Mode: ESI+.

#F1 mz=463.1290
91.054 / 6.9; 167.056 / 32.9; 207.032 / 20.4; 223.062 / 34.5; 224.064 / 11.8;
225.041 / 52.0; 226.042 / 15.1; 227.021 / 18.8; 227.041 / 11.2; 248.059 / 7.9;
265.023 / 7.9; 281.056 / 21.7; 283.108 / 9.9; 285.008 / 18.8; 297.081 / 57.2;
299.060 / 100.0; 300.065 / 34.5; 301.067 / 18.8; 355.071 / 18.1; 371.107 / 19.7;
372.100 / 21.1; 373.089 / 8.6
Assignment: Composition C23H22F3N2O3S+; not identified further. (p = 0.92). tR 553 s.
Assigned peaks: 372.100 = C21H17F3NS+ (C2H5NO3 lost) | 373.089 = C21H16F3OS+ (C2H6N2O2 lost)

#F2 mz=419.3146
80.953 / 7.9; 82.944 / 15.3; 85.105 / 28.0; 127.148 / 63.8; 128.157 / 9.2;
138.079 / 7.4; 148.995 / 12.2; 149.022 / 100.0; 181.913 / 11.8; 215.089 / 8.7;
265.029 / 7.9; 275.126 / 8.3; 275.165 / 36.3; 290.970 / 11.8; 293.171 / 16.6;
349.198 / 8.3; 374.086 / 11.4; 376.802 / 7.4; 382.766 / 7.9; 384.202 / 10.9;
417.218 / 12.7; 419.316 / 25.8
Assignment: Composition C26H43O4+; not identified further. (p = 0.98). tR 734 s.
Ranked candidates for C26H42O4 [M+H]+: Diisononyl phthalate, CC(C)CCCCCCOC(=O)c1ccccc1C(=O)OCCCCCCC(C)C (14%) | Bis(3,5,5-trimethylhexyl) phthalate, CC(CCOC(=O)c1ccccc1C(=O)OCCC(C)CC(C)(C)C)CC(C)(C)C (5%) | Di(2,6-dimethyl-4-heptyl) phthalate, CC(C)CC(CC(C)C)OC(=O)c1ccccc1C(=O)OC(CC(C)C)CC(C)C (4%) | Dinonyl phthalate, CCCCCCCCCOC(=O)c1ccccc1C(=O)OCCCCCCCCC (4%) | bis(3,4,4-trimethylhexyl) benzene-1,2-dicarboxylate, CCC(C)(C)C(C)CCOC(=O)c1ccccc1C(=O)OCCC(C)C(C)(C)CC (4%) | not listed (69%)
Assigned peaks: 127.148 = C9H19+ | 149.022 = C8H5O3+ | 275.165 = C17H23O3+ | 293.171 = C17H25O4+ | 419.316 = C26H43O4+ precursor

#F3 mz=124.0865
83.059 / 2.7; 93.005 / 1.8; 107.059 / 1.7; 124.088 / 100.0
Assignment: Composition C6H10N3+; not identified further. (p = 1.00). tR 866 s.
Assigned peaks: 83.059 = C4H7N2+ (C2H3N lost) | 107.059 = C6H7N2+ (NH3 lost) | 124.088 = C6H10N3+ precursor

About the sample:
Mass spectrometer: maXis 4G
Run type: blank
Dataset: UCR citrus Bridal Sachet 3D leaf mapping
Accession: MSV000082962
